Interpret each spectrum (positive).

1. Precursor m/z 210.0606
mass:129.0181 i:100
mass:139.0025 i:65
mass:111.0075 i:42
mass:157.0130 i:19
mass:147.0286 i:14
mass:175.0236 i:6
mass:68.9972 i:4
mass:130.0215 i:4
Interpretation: Neutral formula C6H8O7 ([M+NH4]+); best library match Citric acid, SMILES O=C(O)CC(O)(CC(=O)O)C(=O)O. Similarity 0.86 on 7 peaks. Observed at 1.8 min.
Peak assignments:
- 68.9972 C3HO2+
- 111.0075 C5H3O3+ (loss of CH9NO4)
- 129.0181 C5H5O4+ (loss of CH7NO3)
- 147.0286 C5H7O5+ (loss of CH5NO2)
- 157.0130 C6H5O5+ (loss of 2 H2O + NH3)
- 175.0236 C6H7O6+ (loss of H2O + NH3)

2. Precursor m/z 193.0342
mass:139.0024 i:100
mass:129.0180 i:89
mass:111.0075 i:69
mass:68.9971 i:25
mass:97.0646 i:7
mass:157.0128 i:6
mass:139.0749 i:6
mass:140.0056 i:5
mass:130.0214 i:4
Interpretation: Putatively Citric acid (C6H8O7, [M+H]+): O=C(O)CC(O)(CC(=O)O)C(=O)O. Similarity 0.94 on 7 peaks. Observed at 1.9 min.
Peak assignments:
- 68.9971 C3HO2+
- 111.0075 C5H3O3+ (loss of CH6O4)
- 129.0180 C5H5O4+ (loss of CH2O2 + H2O)
- 157.0128 C6H5O5+ (loss of 2 H2O)

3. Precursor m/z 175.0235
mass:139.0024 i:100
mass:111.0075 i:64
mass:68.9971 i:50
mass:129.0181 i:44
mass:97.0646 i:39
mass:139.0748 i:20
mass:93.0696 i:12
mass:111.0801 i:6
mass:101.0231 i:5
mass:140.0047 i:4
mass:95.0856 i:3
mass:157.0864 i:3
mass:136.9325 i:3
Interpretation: Likely formula C6H6O6 ([M+H]+, ion C6H7O6+). Estimated probability 0.94. Observed at 1.9 min.
Peak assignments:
- 68.9971 C3HO2+
- 101.0231 C4H5O3+ (loss of C2H2O3)
- 111.0075 C5H3O3+ (loss of CH2O2 + H2O)
- 129.0181 C5H5O4+ (loss of CH2O2)
Possible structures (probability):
- 0.12 Citric acid, O=C(O)CC(O)(CC(=O)O)C(=O)O as [M+H-H2O]+
- 0.11 3,4-dihydroxyhexa-2,4-dienedioic acid, O=C(O)C=C(O)C(O)=CC(=O)O as [M+H]+
- 0.07 Aconitic acid, O=C(O)C=C(CC(=O)O)C(=O)O as [M+H]+
- 0.70 other

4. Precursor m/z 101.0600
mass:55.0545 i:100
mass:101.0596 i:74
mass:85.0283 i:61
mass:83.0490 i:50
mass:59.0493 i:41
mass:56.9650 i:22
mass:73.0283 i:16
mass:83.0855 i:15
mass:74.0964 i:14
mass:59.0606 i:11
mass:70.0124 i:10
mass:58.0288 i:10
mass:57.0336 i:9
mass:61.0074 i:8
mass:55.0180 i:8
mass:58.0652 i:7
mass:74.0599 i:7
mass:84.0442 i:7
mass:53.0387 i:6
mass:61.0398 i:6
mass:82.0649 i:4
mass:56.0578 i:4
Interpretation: Likely formula C5H8O2 ([M+H]+, ion C5H9O2+). Estimated probability 0.94. Observed at 1.9 min.
Peak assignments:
- 53.0387 C4H5+ (loss of CH4O2)
- 55.0180 C3H3O+ (loss of C2H6O)
- 55.0545 C4H7+ (loss of CH2O2)
- 57.0336 C3H5O+ (loss of C2H4O)
- 59.0493 C3H7O+ (loss of C2H2O)
- 73.0283 C3H5O2+ (loss of C2H4)
- 83.0490 C5H7O+ (loss of H2O)
- 85.0283 C4H5O2+ (loss of CH4)
- 101.0596 C5H9O2+ (precursor)
Possible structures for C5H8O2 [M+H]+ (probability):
- 0.35 Acetylacetone, CC(=O)CC(C)=O
- 0.10 4-Oxopentanal, CC(=O)CCC=O
- 0.09 Glutaraldehyde, O=CCCCC=O
- 0.46 other

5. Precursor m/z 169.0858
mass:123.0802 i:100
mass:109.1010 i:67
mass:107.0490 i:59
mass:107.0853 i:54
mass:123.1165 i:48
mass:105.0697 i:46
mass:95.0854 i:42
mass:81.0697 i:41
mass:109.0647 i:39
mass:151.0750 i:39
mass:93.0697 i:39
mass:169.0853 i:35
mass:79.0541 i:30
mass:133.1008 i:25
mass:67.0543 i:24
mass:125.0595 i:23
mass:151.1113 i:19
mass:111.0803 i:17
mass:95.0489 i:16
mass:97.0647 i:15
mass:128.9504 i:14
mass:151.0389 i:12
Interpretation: The ion is C9H13O3+. Estimated probability 0.99. Observed at 2.0 min.
Peak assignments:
- 67.0543 C5H7+
- 79.0541 C6H7+ (loss of C3H6O3)
- 81.0697 C6H9+ (loss of C3H4O3)
- 93.0697 C7H9+ (loss of C2H4O3)
- 95.0489 C6H7O+ (loss of C3H6O2)
- 95.0854 C7H11+ (loss of C2H2O3)
- 97.0647 C6H9O+ (loss of C3H4O2)
- 105.0697 C8H9+ (loss of CH2O2 + H2O)
- 107.0490 C7H7O+ (loss of C2H6O2)
- 107.0853 C8H11+ (loss of CH2O3)
- 109.0647 C7H9O+ (loss of C2H4O2)
- 111.0803 C7H11O+ (loss of C2H2O2)
- 123.0802 C8H11O+ (loss of CH2O2)
- 125.0595 C7H9O2+ (loss of C2H4O)
- 151.0750 C9H11O2+ (loss of H2O)
- 169.0853 C9H13O3+ (precursor)

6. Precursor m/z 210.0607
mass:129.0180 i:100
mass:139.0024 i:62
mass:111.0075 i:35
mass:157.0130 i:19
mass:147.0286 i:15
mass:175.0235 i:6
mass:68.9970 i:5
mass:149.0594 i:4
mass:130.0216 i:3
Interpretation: Citric acid, C6H8O7, [M+NH4]+, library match (level 2). SMILES O=C(O)CC(O)(CC(=O)O)C(=O)O. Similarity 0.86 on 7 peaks. Observed at 2.0 min.
Peak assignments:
- 68.9970 C3HO2+
- 111.0075 C5H3O3+ (loss of CH9NO4)
- 129.0180 C5H5O4+ (loss of CH7NO3)
- 147.0286 C5H7O5+ (loss of CH5NO2)
- 157.0130 C6H5O5+ (loss of 2 H2O + NH3)
- 175.0235 C6H7O6+ (loss of H2O + NH3)

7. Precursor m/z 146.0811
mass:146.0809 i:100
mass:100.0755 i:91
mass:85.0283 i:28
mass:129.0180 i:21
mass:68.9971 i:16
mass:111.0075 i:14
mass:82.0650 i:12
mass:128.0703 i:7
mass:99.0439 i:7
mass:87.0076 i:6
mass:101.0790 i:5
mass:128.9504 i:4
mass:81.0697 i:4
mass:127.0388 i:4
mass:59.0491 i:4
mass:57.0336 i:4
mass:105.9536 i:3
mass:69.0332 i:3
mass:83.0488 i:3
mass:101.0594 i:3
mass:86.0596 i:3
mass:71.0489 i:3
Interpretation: Likely formula C6H11NO3 ([M+H]+, ion C6H12NO3+). Estimated probability 0.96. Observed at 2.1 min.
Peak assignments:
- 68.9971 C3HO2+ (loss of C3H11NO)
- 82.0650 C5H8N+ (loss of CH2O2 + H2O)
- 85.0283 C4H5O2+ (loss of C2H7NO)
- 87.0076 C3H3O3+ (loss of C3H9N)
- 99.0439 C5H7O2+ (loss of CH5NO)
- 100.0755 C5H10NO+ (loss of CH2O2)
- 128.0703 C6H10NO2+ (loss of H2O)
- 146.0809 C6H12NO3+ (precursor)

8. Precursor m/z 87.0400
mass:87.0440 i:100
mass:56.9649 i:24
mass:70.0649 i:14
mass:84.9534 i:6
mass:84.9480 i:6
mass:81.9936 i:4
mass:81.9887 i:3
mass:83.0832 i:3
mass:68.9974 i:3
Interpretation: Not annotated. Observed at 2.1 min.

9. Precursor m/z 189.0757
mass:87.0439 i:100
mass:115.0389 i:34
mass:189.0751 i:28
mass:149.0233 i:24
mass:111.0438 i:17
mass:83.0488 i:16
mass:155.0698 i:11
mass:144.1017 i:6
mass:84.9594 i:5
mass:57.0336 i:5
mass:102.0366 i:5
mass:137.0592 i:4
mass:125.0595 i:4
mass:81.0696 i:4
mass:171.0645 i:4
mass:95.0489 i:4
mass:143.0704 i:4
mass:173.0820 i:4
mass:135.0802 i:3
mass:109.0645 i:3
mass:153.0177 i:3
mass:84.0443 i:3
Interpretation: Best ion formula, uncertain: C8H13O5+. Estimated probability 0.65. Observed at 2.1 min.
Peak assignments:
- 57.0336 C3H5O+
- 83.0488 C5H7O+
- 87.0439 C4H7O2+
- 111.0438 C6H7O2+ (loss of C2H6O3)
- 115.0389 C5H7O3+ (loss of C3H6O2)
- 125.0595 C7H9O2+ (loss of CH2O2 + H2O)
- 189.0751 C8H13O5+ (precursor)

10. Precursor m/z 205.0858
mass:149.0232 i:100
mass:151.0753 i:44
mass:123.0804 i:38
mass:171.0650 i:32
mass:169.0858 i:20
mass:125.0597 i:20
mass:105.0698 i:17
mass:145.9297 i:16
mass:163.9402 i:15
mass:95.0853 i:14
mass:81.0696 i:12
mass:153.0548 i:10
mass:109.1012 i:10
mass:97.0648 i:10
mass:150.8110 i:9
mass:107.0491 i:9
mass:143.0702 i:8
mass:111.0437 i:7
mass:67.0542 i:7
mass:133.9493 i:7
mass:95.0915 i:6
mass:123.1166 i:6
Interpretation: The ion is C12H13O3+. Estimated probability 1.00. Observed at 2.2 min.
Peak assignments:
- 67.0542 C5H7+
- 81.0696 C6H9+
- 97.0648 C6H9O+
- 105.0698 C8H9+
- 107.0491 C7H7O+ (loss of C5H6O2)
- 111.0437 C6H7O2+ (loss of C6H6O)
- 123.0804 C8H11O+ (loss of C4H2O2)
- 125.0597 C7H9O2+ (loss of C5H4O)
- 149.0232 C8H5O3+ (loss of C4H8)
- 151.0753 C9H11O2+ (loss of C3H2O)
- 153.0548 C8H9O3+ (loss of C4H4)
Possible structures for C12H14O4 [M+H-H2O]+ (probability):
- 0.27 Diethyl phthalate, CCOC(=O)c1ccccc1C(=O)OCC
- 0.16 Monobutyl phthalate, CCCCOC(=O)c1ccccc1C(=O)O
- 0.57 other

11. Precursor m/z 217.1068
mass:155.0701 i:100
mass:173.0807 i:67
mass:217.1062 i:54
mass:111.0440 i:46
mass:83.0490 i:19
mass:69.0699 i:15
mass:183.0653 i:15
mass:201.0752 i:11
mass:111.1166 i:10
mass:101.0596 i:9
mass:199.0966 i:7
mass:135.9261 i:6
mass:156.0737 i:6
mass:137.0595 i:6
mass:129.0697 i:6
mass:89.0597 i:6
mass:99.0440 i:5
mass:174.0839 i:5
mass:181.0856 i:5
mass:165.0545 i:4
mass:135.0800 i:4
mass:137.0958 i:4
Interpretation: The ion is C10H17O5+. Estimated probability 0.93. Observed at 2.2 min.
Peak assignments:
- 69.0699 C5H9+
- 83.0490 C5H7O+
- 89.0597 C4H9O2+
- 99.0440 C5H7O2+
- 101.0596 C5H9O2+
- 111.0440 C6H7O2+
- 111.1166 C8H15+
- 137.0595 C8H9O2+ (loss of C2H8O3)
- 155.0701 C8H11O3+ (loss of C2H6O2)
- 173.0807 C8H13O4+ (loss of C2H4O)
- 181.0856 C10H13O3+ (loss of 2 H2O)
- 183.0653 C9H11O4+ (loss of CH6O)
- 199.0966 C10H15O4+ (loss of H2O)
- 201.0752 C9H13O5+ (loss of CH4)
- 217.1062 C10H17O5+ (precursor)

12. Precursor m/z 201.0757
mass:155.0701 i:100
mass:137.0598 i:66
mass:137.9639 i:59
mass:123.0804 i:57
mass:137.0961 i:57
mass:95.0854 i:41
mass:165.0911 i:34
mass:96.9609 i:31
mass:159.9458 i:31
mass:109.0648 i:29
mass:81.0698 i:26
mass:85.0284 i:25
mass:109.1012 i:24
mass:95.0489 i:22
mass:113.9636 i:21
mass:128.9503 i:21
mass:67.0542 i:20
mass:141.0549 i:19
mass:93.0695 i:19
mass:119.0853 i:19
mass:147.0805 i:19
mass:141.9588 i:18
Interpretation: The ion is C9H13O5+. Estimated probability 0.98. Observed at 2.2 min.
Peak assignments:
- 67.0542 C5H7+
- 81.0698 C6H9+
- 85.0284 C4H5O2+
- 93.0695 C7H9+
- 95.0489 C6H7O+
- 95.0854 C7H11+
- 109.0648 C7H9O+ (loss of C2H4O4)
- 123.0804 C8H11O+ (loss of CH2O4)
- 137.0598 C8H9O2+ (loss of CH2O2 + H2O)
- 141.0549 C7H9O3+ (loss of C2H4O2)
- 155.0701 C8H11O3+ (loss of CH2O2)

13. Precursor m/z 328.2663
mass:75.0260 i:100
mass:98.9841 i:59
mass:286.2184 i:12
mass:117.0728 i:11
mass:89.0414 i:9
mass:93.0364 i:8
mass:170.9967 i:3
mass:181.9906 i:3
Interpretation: Not annotated. Observed at 2.2 min.

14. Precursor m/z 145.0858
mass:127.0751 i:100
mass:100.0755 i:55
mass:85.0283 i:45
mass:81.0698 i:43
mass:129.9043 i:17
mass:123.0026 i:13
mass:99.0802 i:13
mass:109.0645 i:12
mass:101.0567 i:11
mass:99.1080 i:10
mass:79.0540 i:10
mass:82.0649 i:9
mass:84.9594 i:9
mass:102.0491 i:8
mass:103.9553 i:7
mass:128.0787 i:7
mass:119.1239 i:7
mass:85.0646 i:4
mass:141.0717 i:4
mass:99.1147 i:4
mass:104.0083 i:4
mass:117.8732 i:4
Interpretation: Likely formula C7H12O3 ([M+H]+, ion C7H13O3+). Estimated probability 0.94. Observed at 2.2 min.
Peak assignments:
- 79.0540 C6H7+ (loss of CH6O3)
- 81.0698 C6H9+ (loss of CH2O2 + H2O)
- 85.0283 C4H5O2+ (loss of C3H8O)
- 85.0646 C5H9O+ (loss of C2H4O2)
- 99.0802 C6H11O+ (loss of CH2O2)
- 109.0645 C7H9O+ (loss of 2 H2O)
- 127.0751 C7H11O2+ (loss of H2O)

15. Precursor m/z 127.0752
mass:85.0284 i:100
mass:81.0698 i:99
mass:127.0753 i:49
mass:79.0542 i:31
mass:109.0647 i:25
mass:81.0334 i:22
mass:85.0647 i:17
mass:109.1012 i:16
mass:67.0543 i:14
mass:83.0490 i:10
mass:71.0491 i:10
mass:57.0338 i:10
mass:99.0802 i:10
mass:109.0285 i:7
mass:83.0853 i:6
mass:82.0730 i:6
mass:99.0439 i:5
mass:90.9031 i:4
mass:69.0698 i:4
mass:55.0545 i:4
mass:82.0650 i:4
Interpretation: The ion is C7H11O2+. Estimated probability 1.00. Observed at 2.2 min.
Peak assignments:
- 57.0338 C3H5O+ (loss of C4H6O)
- 67.0543 C5H7+ (loss of C2H4O2)
- 69.0698 C5H9+ (loss of C2H2O2)
- 71.0491 C4H7O+ (loss of C3H4O)
- 79.0542 C6H7+ (loss of CH4O2)
- 81.0334 C5H5O+ (loss of C2H6O)
- 81.0698 C6H9+ (loss of CH2O2)
- 83.0490 C5H7O+ (loss of C2H4O)
- 83.0853 C6H11+ (loss of CO2)
- 85.0284 C4H5O2+ (loss of C3H6)
- 85.0647 C5H9O+ (loss of C2H2O)
- 99.0439 C5H7O2+ (loss of C2H4)
- 99.0802 C6H11O+ (loss of CO)
- 109.0647 C7H9O+ (loss of H2O)
- 127.0753 C7H11O2+ (precursor)

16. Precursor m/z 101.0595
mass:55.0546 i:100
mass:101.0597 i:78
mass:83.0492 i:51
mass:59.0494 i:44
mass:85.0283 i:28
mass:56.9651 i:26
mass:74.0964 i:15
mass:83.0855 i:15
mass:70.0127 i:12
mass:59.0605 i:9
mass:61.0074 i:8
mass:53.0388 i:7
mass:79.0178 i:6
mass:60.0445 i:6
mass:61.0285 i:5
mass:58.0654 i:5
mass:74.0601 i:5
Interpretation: Likely formula C5H8O2 ([M+H]+, ion C5H9O2+). Estimated probability 0.96. Observed at 2.3 min.
Peak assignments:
- 53.0388 C4H5+ (loss of CH4O2)
- 55.0546 C4H7+ (loss of CH2O2)
- 59.0494 C3H7O+ (loss of C2H2O)
- 61.0285 C2H5O2+ (loss of C3H4)
- 83.0492 C5H7O+ (loss of H2O)
- 85.0283 C4H5O2+ (loss of CH4)
- 101.0597 C5H9O2+ (precursor)
Possible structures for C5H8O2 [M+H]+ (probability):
- 0.35 Acetylacetone, CC(=O)CC(C)=O
- 0.10 4-Oxopentanal, CC(=O)CCC=O
- 0.09 Glutaraldehyde, O=CCCCC=O
- 0.46 other

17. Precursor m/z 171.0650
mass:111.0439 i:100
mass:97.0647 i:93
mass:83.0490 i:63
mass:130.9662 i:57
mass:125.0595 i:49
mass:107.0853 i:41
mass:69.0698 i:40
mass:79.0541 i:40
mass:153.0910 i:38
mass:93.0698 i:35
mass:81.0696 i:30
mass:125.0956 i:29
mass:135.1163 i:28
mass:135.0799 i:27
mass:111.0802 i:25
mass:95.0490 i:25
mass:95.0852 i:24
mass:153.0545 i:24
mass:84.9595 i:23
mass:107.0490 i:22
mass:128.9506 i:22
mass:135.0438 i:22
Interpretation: Likely formula C8H10O4 ([M+H]+, ion C8H11O4+). Estimated probability 0.94. Observed at 2.3 min.
Peak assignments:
- 69.0698 C5H9+
- 79.0541 C6H7+ (loss of C2H4O4)
- 81.0696 C6H9+ (loss of C2H2O4)
- 83.0490 C5H7O+ (loss of C3H4O3)
- 93.0698 C7H9+ (loss of CH2O4)
- 95.0490 C6H7O+ (loss of C2H4O3)
- 97.0647 C6H9O+ (loss of C2H2O3)
- 107.0490 C7H7O+ (loss of CH2O2 + H2O)
- 111.0439 C6H7O2+ (loss of C2H4O2)
- 125.0595 C7H9O2+ (loss of CH2O2)
- 135.0438 C8H7O2+ (loss of 2 H2O)
- 153.0545 C8H9O3+ (loss of H2O)

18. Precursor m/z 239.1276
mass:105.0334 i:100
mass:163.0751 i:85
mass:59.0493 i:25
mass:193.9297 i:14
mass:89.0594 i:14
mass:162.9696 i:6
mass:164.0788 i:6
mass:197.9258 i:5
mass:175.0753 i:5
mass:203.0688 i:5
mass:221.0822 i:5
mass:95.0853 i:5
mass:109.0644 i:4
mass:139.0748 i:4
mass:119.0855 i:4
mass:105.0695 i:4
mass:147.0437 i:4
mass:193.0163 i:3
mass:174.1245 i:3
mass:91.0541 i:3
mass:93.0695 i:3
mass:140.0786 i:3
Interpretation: Likely formula C13H18O4 ([M+H]+, ion C13H19O4+). Estimated probability 0.95. Observed at 2.3 min.
Peak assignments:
- 59.0493 C3H7O+
- 89.0594 C4H9O2+
- 95.0853 C7H11+
- 105.0334 C7H5O+
- 109.0644 C7H9O+
- 139.0748 C8H11O2+
- 163.0751 C10H11O2+ (loss of C3H8O2)
- 175.0753 C11H11O2+ (loss of C2H8O2)
Possible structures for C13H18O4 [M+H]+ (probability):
- 0.14 2-[2-(2-methoxyethoxy)ethoxy]-1-phenylethanone, COCCOCCOCC(=O)c1ccccc1
- 0.09 1-(2-hydroxypropoxy)propan-2-yl benzoate, CC(O)COCC(C)OC(=O)c1ccccc1
- 0.77 other

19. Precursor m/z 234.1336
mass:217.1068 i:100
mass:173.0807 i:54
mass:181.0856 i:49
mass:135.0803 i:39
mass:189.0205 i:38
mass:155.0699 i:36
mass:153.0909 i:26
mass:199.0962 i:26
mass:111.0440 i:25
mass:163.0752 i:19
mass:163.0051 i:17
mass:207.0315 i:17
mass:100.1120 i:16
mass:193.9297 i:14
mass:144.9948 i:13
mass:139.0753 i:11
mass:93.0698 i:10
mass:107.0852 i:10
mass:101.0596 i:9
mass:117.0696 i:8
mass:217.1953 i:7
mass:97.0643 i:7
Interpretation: Likely formula C10H16O5 ([M+NH4]+, ion C10H20NO5+). Estimated probability 0.99. Observed at 2.4 min.
Peak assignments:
- 93.0698 C7H9+
- 97.0643 C6H9O+
- 101.0596 C5H9O2+
- 107.0852 C8H11+
- 111.0440 C6H7O2+
- 117.0696 C9H9+
- 135.0803 C9H11O+ (loss of CH9NO4)
- 139.0753 C8H11O2+ (loss of C2H9NO3)
- 153.0909 C9H13O2+ (loss of CH7NO3)
- 155.0699 C8H11O3+ (loss of C2H9NO2)
- 163.0752 C10H11O2+ (loss of H9NO3)
- 173.0807 C8H13O4+ (loss of C2H7NO)
- 181.0856 C10H13O3+ (loss of 2 H2O + NH3)
- 199.0962 C10H15O4+ (loss of H2O + NH3)
- 217.1068 C10H17O5+ (loss of NH3)

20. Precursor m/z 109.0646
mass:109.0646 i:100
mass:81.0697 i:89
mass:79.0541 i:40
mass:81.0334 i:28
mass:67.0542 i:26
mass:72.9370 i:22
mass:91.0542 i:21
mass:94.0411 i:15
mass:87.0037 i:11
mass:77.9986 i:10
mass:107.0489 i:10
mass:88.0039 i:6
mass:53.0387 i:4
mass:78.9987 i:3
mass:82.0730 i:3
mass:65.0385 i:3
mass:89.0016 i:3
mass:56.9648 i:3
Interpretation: The ion is C7H9O+. Estimated probability 1.00. Observed at 2.4 min.
Peak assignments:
- 53.0387 C4H5+ (loss of C3H4O)
- 67.0542 C5H7+ (loss of C2H2O)
- 79.0541 C6H7+ (loss of CH2O)
- 81.0334 C5H5O+ (loss of C2H4)
- 81.0697 C6H9+ (loss of CO)
- 91.0542 C7H7+ (loss of H2O)
- 94.0411 C6H6O+•
- 109.0646 C7H9O+ (precursor)

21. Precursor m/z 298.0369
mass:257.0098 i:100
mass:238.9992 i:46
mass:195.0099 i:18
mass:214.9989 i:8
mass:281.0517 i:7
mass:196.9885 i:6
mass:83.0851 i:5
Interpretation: No annotation. Observed at 2.4 min.

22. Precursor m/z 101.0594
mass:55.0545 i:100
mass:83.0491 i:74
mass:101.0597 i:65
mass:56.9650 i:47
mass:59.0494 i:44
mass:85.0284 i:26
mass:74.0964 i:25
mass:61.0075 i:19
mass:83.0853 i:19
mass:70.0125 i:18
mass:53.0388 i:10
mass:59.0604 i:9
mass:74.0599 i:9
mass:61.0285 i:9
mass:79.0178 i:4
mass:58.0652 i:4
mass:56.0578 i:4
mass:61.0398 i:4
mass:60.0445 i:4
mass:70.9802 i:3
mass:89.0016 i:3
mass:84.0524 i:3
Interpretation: The ion is C5H9O2+. Possibly formed in the source. Estimated probability 1.00. Observed at 2.4 min.
Peak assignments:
- 53.0388 C4H5+ (loss of CH4O2)
- 55.0545 C4H7+ (loss of CH2O2)
- 59.0494 C3H7O+ (loss of C2H2O)
- 61.0285 C2H5O2+ (loss of C3H4)
- 83.0491 C5H7O+ (loss of H2O)
- 85.0284 C4H5O2+ (loss of CH4)
- 101.0597 C5H9O2+ (precursor)

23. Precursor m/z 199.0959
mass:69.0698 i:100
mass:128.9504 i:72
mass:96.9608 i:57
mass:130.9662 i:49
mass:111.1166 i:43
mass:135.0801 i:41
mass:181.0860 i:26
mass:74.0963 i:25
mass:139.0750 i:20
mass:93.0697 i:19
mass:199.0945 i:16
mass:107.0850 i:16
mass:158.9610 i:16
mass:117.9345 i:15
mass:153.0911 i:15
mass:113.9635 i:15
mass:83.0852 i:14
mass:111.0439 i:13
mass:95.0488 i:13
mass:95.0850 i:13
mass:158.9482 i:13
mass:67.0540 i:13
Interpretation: The ion is C10H15O4+. Estimated probability 0.93. Observed at 2.4 min.
Peak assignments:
- 67.0540 C5H7+
- 69.0698 C5H9+
- 83.0852 C6H11+
- 93.0697 C7H9+
- 95.0488 C6H7O+
- 95.0850 C7H11+
- 107.0850 C8H11+ (loss of C2H4O4)
- 111.0439 C6H7O2+ (loss of C4H8O2)
- 111.1166 C8H15+ (loss of C2O4)
- 135.0801 C9H11O+ (loss of CH2O2 + H2O)
- 139.0750 C8H11O2+ (loss of C2H4O2)
- 153.0911 C9H13O2+ (loss of CH2O2)
- 181.0860 C10H13O3+ (loss of H2O)
- 199.0945 C10H15O4+ (precursor)

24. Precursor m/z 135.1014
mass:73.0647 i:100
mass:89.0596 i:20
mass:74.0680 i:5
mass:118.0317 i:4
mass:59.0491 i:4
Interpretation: The ion is C6H15O3+. Estimated probability 1.00. Observed at 2.5 min.
Peak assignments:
- 73.0647 C4H9O+ (loss of C2H6O2)
- 89.0596 C4H9O2+ (loss of C2H6O)

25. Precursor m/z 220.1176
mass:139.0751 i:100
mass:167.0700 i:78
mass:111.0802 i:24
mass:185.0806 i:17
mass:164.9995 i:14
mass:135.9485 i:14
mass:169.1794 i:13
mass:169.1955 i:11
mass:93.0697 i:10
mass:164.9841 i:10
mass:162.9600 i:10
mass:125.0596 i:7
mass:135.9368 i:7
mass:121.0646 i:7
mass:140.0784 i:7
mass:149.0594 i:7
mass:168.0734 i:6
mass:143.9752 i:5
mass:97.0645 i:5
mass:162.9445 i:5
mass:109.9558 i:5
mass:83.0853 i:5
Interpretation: Likely formula C9H14O5 ([M+NH4]+, ion C9H18NO5+). Estimated probability 0.93. Observed at 2.5 min.
Peak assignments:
- 83.0853 C6H11+
- 93.0697 C7H9+
- 97.0645 C6H9O+
- 111.0802 C7H11O+
- 121.0646 C8H9O+ (loss of CH9NO4)
- 125.0596 C7H9O2+ (loss of C2H9NO3)
- 139.0751 C8H11O2+ (loss of CH7NO3)
- 149.0594 C9H9O2+ (loss of H9NO3)
- 167.0700 C9H11O3+ (loss of 2 H2O + NH3)
- 185.0806 C9H13O4+ (loss of H2O + NH3)
Possible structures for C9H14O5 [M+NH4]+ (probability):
- 0.06 5-oxononanedioic acid, O=C(O)CCCC(=O)CCCC(=O)O
- 0.05 4-oxononanedioic acid, O=C(O)CCCCC(=O)CCC(=O)O
- 0.89 other

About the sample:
Listed for the study as a whole: Bacteria, Fungi
Acquired on: Q Exactive Plus
Sample metadata: method: reverse phase LC-MS/MS, Q Exactive Plus; material: wood shavings extract; extract: 50% methanol soak
Dataset: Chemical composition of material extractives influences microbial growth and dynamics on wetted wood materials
Tags: metabolomics, built environment, wood
MassIVE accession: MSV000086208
